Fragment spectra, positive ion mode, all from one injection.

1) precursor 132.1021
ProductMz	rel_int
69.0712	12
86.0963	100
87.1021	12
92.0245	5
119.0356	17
Likely formula C6H13NO2 ([M+H]+, ion C6H14NO2+). Likely class: Carboxylic acids and derivatives. (p = 0.97). Elutes at 0.4 min.
Annotated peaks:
86.0963 C5H12N+ loss of CH2O2
Structure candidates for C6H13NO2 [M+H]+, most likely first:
0.27 Leucine, CC(C)CC(N)C(=O)O
0.07 Isoleucine, CCC(C)C(N)C(=O)O
0.05 Norleucine, CCCCC(N)C(=O)O
0.61 none of these

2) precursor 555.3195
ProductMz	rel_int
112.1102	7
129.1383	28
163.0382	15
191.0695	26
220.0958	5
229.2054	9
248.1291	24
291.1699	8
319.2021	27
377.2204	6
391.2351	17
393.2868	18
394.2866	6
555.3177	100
Likely formula C30H42N4O6 ([M+H]+, ion C30H43N4O6+). (p = 0.92). Elutes at 3.3 min.
Annotated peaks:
129.1383 C7H17N2+
163.0382 C7H5N3O2+•
191.0695 C9H9N3O2+•
220.0958 C10H12N4O2+•
248.1291 C14H18NO3+
291.1699 C16H23N2O3+
319.2021 C18H27N2O3+
377.2204 C19H29N4O4+
391.2351 C20H31N4O4+
393.2868 C21H37N4O3+
394.2866 C25H36N3O+
555.3177 C30H43N4O6+ precursor

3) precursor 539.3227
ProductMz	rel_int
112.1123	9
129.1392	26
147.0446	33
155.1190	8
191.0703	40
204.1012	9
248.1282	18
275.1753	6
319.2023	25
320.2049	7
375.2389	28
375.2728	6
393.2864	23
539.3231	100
Likely formula C30H42N4O5 ([M+H]+, ion C30H43N4O5+). (p = 0.99). Elutes at 3.5 min.
Annotated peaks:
112.1123 C7H14N+
129.1392 C7H17N2+
147.0446 C9H7O2+
155.1190 C8H15N2O+
191.0703 C11H11O3+
204.1012 C10H12N4O+•
248.1282 C14H18NO3+
275.1753 C16H23N2O2+
319.2023 C18H27N2O3+
375.2389 C20H31N4O3+
393.2864 C21H37N4O3+
539.3231 C30H43N4O5+ precursor
Structure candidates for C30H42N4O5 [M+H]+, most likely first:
0.13 COc1ccc(C=CC(=O)N2CCCCNCCCNC(c3ccc(O)cc3)CC(=O)NCCC2)cc1OC (in silico)
0.87 none of these

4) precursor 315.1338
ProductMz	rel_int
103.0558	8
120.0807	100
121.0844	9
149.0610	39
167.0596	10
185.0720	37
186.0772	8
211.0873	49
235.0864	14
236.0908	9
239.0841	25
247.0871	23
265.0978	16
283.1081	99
Likely formula C17H18N2O4 ([M+H]+, ion C17H19N2O4+). Likely class: Harmala alkaloids. (p = 0.95). Elutes at 3.7 min.
Annotated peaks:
120.0807 C8H10N+
149.0610 C9H9O2+
185.0720 C11H9N2O+
211.0873 C13H11N2O+
235.0864 C15H11N2O+ loss of C2H8O3
247.0871 C16H11N2O+ loss of CH8O3
265.0978 C16H13N2O2+ loss of CH6O2
283.1081 C16H15N2O3+ loss of CH4O
Structure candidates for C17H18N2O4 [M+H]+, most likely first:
0.13 COC(CC(=O)c1nccc2c1[nH]c1ccccc12)C(O)CO (in silico)
0.87 none of these

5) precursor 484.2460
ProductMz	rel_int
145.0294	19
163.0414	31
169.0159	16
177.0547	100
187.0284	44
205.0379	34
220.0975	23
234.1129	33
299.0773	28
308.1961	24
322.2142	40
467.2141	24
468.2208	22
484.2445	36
Likely formula C26H33N3O6 ([M+H]+, ion C26H34N3O6+). (p = 0.93). Elutes at 3.8 min.
Annotated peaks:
145.0294 C9H5O2+
177.0547 C10H9O3+
205.0379 C10H7NO4+•
220.0975 C12H14NO3+
234.1129 C13H16NO3+
322.2142 C17H28N3O3+
484.2445 C26H34N3O6+ precursor
Structure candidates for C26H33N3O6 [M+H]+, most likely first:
0.05 COc1cc(C=CC(=O)NCCCN(CCCCN)C(=O)C=Cc2ccc(O)c(O)c2)ccc1O (in silico)
0.03 COc1cc(C=CC(=O)N(CCCN)CCCCNC(=O)C=Cc2ccc(O)c(O)c2)ccc1O (in silico)
0.03 COc1cc(C=CC(=O)NCCCCN(CCCN)C(=O)C=Cc2ccc(O)c(O)c2)ccc1O (in silico)
0.03 COc1cc(C=CC(=O)NCCCNCCCCNC(=O)C=Cc2ccc(O)c(O)c2)ccc1O (in silico)
0.86 none of these

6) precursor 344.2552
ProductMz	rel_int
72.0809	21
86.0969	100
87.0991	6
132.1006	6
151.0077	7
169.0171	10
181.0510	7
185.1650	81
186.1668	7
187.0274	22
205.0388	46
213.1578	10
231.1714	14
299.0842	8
Likely formula C17H33N3O4 ([M+H]+, ion C17H34N3O4+). Likely class: Polypeptides. (p = 0.95). Elutes at 3.8 min.
Annotated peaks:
72.0809 C4H10N+
86.0969 C5H12N+
181.0510 C9H9O4+
185.1650 C10H21N2O+
231.1714 C11H23N2O3+

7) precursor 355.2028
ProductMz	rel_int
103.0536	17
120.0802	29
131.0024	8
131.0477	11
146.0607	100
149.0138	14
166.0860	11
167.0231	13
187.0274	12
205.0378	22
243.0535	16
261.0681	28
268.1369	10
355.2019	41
Composition C21H27N2O3+; not identified further. (p = 0.92). Elutes at 3.8 min.
Annotated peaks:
103.0536 C8H7+
120.0802 C8H10N+
146.0607 C9H8NO+
166.0860 C9H12NO2+
355.2019 C21H27N2O3+ precursor

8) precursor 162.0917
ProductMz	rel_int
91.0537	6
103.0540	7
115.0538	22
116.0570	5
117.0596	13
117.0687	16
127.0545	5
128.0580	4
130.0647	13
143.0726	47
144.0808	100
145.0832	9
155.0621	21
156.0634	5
Composition C10H12NO+; not identified further. Another ion of the same compound would help confirm this. (p = 0.95). Elutes at 3.9 min.
Annotated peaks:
91.0537 C7H7+ loss of C3H5NO
103.0540 C8H7+ loss of C2H5NO
115.0538 C9H7+ loss of CH5NO
127.0545 C10H7+ loss of H2O + NH3
130.0647 C9H8N+ loss of CH4O
143.0726 C10H9N+•
144.0808 C10H10N+ loss of H2O

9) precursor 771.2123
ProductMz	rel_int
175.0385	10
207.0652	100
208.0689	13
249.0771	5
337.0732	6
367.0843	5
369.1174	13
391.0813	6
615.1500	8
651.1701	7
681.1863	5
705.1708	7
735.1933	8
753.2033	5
Composition C37H39O18+; not identified further. (p = 1.00). Elutes at 3.9 min.
Annotated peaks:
175.0385 C10H7O3+
207.0652 C11H11O4+
249.0771 C13H13O5+
391.0813 C22H15O7+
651.1701 C33H31O14+
681.1863 C34H33O15+ loss of C3H6O3
705.1708 C32H33O18+ loss of C5H6
735.1933 C37H35O16+ loss of 2 H2O
753.2033 C37H37O17+ loss of H2O

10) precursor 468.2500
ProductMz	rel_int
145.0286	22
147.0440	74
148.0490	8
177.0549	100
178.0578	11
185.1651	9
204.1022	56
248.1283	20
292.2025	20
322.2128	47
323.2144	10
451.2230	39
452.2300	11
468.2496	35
Composition C26H34N3O5+; not identified further. Likely class: Cinnamic acids and derivatives. (p = 1.00). Elutes at 3.9 min.
Annotated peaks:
145.0286 C9H5O2+
147.0440 C9H7O2+
177.0549 C10H9O3+
185.1651 C10H21N2O+
204.1022 C12H14NO2+
248.1283 C14H18NO3+
292.2025 C16H26N3O2+
322.2128 C17H28N3O3+
451.2230 C26H31N2O5+ loss of NH3
452.2300 C26H32N2O5+•

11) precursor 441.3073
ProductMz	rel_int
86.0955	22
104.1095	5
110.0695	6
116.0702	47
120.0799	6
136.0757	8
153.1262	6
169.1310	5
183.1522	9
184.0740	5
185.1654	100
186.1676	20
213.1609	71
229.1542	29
Likely formula C22H40N4O5 ([M+H]+, ion C22H41N4O5+). (p = 0.98). Elutes at 4.0 min.
Annotated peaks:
116.0702 C5H10NO2+
136.0757 C8H10NO+
185.1654 C10H21N2O+
213.1609 C11H21N2O2+

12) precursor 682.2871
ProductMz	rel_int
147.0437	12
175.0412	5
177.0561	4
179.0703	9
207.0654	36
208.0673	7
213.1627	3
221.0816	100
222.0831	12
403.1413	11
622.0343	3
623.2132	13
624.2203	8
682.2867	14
No confident match or formula. Elutes at 4.6 min.

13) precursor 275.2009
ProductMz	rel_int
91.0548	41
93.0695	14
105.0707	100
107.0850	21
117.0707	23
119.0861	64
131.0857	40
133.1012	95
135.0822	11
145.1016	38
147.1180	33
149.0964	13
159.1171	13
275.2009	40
Composition C18H27O2+; not identified further. (p = 1.00). Elutes at 5.0 min.
Annotated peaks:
91.0548 C7H7+
93.0695 C7H9+
105.0707 C8H9+
107.0850 C8H11+
117.0707 C9H9+
119.0861 C9H11+
131.0857 C10H11+
133.1012 C10H13+
145.1016 C11H13+
147.1180 C11H15+
149.0964 C10H13O+
159.1171 C12H15+
275.2009 C18H27O2+ precursor

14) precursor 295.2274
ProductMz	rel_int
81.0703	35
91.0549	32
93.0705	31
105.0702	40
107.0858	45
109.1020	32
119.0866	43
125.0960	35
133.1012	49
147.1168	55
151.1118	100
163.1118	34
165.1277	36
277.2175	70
Composition C18H31O3+; not identified further. Likely class: Fatty Acyls. (p = 1.00). Elutes at 5.2 min.
Annotated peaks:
81.0703 C6H9+
91.0549 C7H7+
93.0705 C7H9+
105.0702 C8H9+
107.0858 C8H11+
109.1020 C8H13+
119.0866 C9H11+
125.0960 C8H13O+
133.1012 C10H13+
147.1168 C11H15+
151.1118 C10H15O+
163.1118 C11H15O+
165.1277 C11H17O+
277.2175 C18H29O2+ loss of H2O

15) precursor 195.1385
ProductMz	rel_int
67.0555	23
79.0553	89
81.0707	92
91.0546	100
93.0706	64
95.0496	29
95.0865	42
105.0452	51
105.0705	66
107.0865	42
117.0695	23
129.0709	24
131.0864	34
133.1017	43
Composition C12H19O2+; not identified further. (p = 1.00). Elutes at 5.2 min.
Annotated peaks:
79.0553 C6H7+
81.0707 C6H9+
91.0546 C7H7+
93.0706 C7H9+
95.0496 C6H7O+
95.0865 C7H11+
105.0705 C8H9+ loss of C4H10O2
107.0865 C8H11+ loss of C4H8O2
117.0695 C9H9+ loss of C3H10O2
129.0709 C10H9+ loss of C2H10O2
131.0864 C10H11+ loss of C2H8O2
133.1017 C10H13+ loss of C2H6O2

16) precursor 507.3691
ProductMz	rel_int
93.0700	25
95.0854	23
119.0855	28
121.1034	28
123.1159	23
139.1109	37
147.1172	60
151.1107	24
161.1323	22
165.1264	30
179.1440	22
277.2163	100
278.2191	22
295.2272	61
Composition C30H51O6+; not identified further. (p = 0.98). Elutes at 5.2 min.
Annotated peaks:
93.0700 C7H9+
95.0854 C7H11+
119.0855 C9H11+
147.1172 C11H15+
161.1323 C12H17+
179.1440 C12H19O+
277.2163 C18H29O2+
295.2272 C18H31O3+

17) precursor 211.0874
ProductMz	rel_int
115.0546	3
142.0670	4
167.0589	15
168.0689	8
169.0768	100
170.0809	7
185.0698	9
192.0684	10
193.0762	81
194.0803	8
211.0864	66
Neutral formula C13H10N2O ([M+H]+); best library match 1-acetyl beta carboline, SMILES c1cccc2[nH]c3c(C(C)=O)nccc3c12. Isomers are not excluded. Belongs to Alkaloids and derivatives / Harmala alkaloids. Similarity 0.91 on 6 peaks. Elutes at 5.3 min.
Annotated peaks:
169.0768 C11H9N2+ loss of C2H2O
192.0684 C13H8N2+•
193.0762 C13H9N2+ loss of H2O
211.0864 C13H11N2O+ precursor

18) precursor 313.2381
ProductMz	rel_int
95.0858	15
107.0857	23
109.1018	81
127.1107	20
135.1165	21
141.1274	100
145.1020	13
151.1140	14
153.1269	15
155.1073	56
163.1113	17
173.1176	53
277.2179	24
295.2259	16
Composition C18H33O4+; not identified further. (p = 1.00). Elutes at 5.6 min.
Annotated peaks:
95.0858 C7H11+
107.0857 C8H11+
109.1018 C8H13+
135.1165 C10H15+
141.1274 C9H17O+
145.1020 C11H13+
153.1269 C10H17O+
155.1073 C9H15O2+
163.1113 C11H15O+
173.1176 C9H17O3+
277.2179 C18H29O2+ loss of 2 H2O

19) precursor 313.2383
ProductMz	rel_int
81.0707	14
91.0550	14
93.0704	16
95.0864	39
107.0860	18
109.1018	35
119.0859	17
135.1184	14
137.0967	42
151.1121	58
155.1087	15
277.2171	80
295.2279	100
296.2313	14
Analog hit: FA 18:2;O | [M+H]+ | delta +15.9949 | +O. That gives C18H32O4 ([M+H]+). The link is tentative. Elutes at 6.3 min.
Annotated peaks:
81.0707 C6H9+
93.0704 C7H9+
95.0864 C7H11+
107.0860 C8H11+
109.1018 C8H13+
119.0859 C9H11+
137.0967 C9H13O+
151.1121 C10H15O+
277.2171 C18H29O2+ loss of 2 H2O
295.2279 C18H31O3+ loss of H2O

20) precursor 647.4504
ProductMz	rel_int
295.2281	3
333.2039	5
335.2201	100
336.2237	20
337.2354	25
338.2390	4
Composition C36H64NaO8+; not identified further. (p = 0.98). Elutes at 6.3 min.
Annotated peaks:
333.2039 C18H30NaO4+
335.2201 C18H32NaO4+
337.2354 C18H34NaO4+

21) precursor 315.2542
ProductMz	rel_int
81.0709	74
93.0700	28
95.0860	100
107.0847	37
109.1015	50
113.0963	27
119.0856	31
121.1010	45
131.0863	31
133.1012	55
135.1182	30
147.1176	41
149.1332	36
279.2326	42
Likely formula C18H34O4 ([M+H]+, ion C18H35O4+). (p = 0.92). Elutes at 6.3 min.
Annotated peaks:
81.0709 C6H9+
93.0700 C7H9+
95.0860 C7H11+
109.1015 C8H13+
113.0963 C7H13O+
119.0856 C9H11+
121.1010 C9H13+
131.0863 C10H11+
133.1012 C10H13+
135.1182 C10H15+
147.1176 C11H15+
149.1332 C11H17+
279.2326 C18H31O2+ loss of 2 H2O

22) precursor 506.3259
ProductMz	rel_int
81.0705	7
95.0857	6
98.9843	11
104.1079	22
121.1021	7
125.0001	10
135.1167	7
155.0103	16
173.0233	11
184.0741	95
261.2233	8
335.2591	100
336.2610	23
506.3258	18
[M+H]+ of LPC 17:2, C25H48NO7P (rule-based lipid annotation). Elutes at 6.6 min.
Annotated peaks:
81.0705 C6H9+
95.0857 C7H11+
98.9843 H4O4P+
104.1079 C5H14NO+
121.1021 C9H13+
125.0001 C2H6O4P+
135.1167 C10H15+
155.0103 C3H8O5P+
184.0741 C5H15NO4P+
335.2591 C21H35O3+
506.3258 C25H49NO7P+ precursor

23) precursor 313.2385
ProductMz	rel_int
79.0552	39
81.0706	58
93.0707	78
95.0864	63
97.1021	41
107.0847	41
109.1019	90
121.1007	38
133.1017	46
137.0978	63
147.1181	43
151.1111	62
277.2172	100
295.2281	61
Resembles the [M+H-H2O]+ spectrum of FA 18:2;O3 (m/z 311.2217); the precursor differs by +H2. Ion formula C18H33O4+. Reads as two more hydrogens (a reduced form). Treat the relationship as a lead only. Elutes at 6.7 min.
Annotated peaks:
79.0552 C6H7+
81.0706 C6H9+
93.0707 C7H9+
95.0864 C7H11+
97.1021 C7H13+
109.1019 C8H13+
121.1007 C9H13+
133.1017 C10H13+
147.1181 C11H15+
277.2172 C18H29O2+ loss of 2 H2O
295.2281 C18H31O3+ loss of H2O

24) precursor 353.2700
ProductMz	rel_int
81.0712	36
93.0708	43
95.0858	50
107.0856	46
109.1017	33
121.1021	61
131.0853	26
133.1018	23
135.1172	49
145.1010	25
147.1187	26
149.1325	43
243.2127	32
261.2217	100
Lipid MG 18:3 (C21H36O4, [M+H]+); chains and positions are not fixed. (p = 0.92). Elutes at 6.9 min.
Annotated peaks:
93.0708 C7H9+
95.0858 C7H11+
107.0856 C8H11+
109.1017 C8H13+
121.1021 C9H13+
131.0853 C10H11+
133.1018 C10H13+
135.1172 C10H15+
145.1010 C11H13+
149.1325 C11H17+
261.2217 C18H29O+ loss of C3H8O3

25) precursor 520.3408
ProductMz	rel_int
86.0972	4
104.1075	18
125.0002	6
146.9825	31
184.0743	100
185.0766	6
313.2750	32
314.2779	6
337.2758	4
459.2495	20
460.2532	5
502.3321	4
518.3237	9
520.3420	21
Composition C26H51NO7P+; not identified further. Likely class: Glycerophospholipids. (p = 1.00). Elutes at 6.9 min.
Annotated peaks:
86.0972 C5H12N+
104.1075 C5H14NO+
125.0002 C2H6O4P+
184.0743 C5H15NO4P+
313.2750 C19H37O3+
337.2758 C21H37O3+
502.3321 C26H49NO6P+ loss of H2O
520.3420 C26H51NO7P+ precursor

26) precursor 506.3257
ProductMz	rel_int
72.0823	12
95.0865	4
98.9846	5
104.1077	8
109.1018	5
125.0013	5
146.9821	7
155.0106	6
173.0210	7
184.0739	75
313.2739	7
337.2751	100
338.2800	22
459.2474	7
Likely formula C25H48NO7P ([M+H]+, ion C25H49NO7P+). (p = 0.97). Elutes at 6.9 min.
Annotated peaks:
95.0865 C7H11+
98.9846 H4O4P+
104.1077 C5H14NO+
109.1018 C8H13+
155.0106 C3H8O5P+
173.0210 C3H10O6P+
184.0739 C5H15NO4P+
313.2739 C19H37O3+
337.2751 C21H37O3+
Structure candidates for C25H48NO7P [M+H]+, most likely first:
0.19 CCCCCC=CCC=CCCCCCCCC(=O)OCC(O)COP(=O)(O)OCCN(C)C (in silico)
0.07 CCCCCC=CCC=CCCCCCCCC(=O)OC(CO)COP(=O)(O)OCCN(C)C
0.74 none of these

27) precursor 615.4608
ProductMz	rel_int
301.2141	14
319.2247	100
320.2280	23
Composition C36H64NaO6+; not identified further. (p = 0.96). Elutes at 7.1 min.
Annotated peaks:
301.2141 C18H30NaO2+
319.2247 C18H32NaO3+

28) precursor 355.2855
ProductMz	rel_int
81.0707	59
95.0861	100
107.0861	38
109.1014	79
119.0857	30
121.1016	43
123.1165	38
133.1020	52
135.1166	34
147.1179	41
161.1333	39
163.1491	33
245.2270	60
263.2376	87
Composition C21H39O4+; not identified further. Possibly formed in the source. (p = 1.00). Elutes at 7.1 min.
Annotated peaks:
81.0707 C6H9+
95.0861 C7H11+
107.0861 C8H11+
109.1014 C8H13+
119.0857 C9H11+
121.1016 C9H13+
123.1165 C9H15+
133.1020 C10H13+
135.1166 C10H15+
147.1179 C11H15+
161.1333 C12H17+
163.1491 C12H19+
245.2270 C18H29+
263.2376 C18H31O+ loss of C3H8O3

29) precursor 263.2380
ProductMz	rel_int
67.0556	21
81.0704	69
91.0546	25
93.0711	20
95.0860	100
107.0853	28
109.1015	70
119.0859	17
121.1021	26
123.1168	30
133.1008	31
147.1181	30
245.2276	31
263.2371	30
Composition C18H31O+; not identified further. (p = 1.00). Elutes at 7.2 min.
Annotated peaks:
81.0704 C6H9+
91.0546 C7H7+
93.0711 C7H9+
95.0860 C7H11+
107.0853 C8H11+
109.1015 C8H13+
119.0859 C9H11+
121.1021 C9H13+
123.1168 C9H15+
133.1008 C10H13+
147.1181 C11H15+
245.2276 C18H29+ loss of H2O
263.2371 C18H31O+ precursor

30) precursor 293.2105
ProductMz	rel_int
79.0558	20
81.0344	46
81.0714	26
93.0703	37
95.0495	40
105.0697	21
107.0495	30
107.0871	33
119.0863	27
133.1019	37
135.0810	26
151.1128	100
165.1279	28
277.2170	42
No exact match. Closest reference: FA 18:3;O ([M+H]+ 295.2268), shifted by -2.0157 (-H2). Likely C18H28O3, observed as [M+H]+. The link is tentative. Elutes at 7.4 min.
Annotated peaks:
81.0344 C5H5O+
93.0703 C7H9+
95.0495 C6H7O+
105.0697 C8H9+
107.0495 C7H7O+
119.0863 C9H11+
133.1019 C10H13+
135.0810 C9H11O+
151.1128 C10H15O+
165.1279 C11H17O+

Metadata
Source given for the study: food metagenome
Mass spectrometer: maXis
Study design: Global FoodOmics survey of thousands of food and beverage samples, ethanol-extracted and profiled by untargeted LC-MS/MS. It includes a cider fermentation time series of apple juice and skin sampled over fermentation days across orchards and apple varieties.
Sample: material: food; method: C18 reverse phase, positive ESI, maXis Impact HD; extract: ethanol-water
Project: GFOP - Food - Plate1-26;28
Tags: Food, Global FoodOmics, GFOP, Beverage
Repository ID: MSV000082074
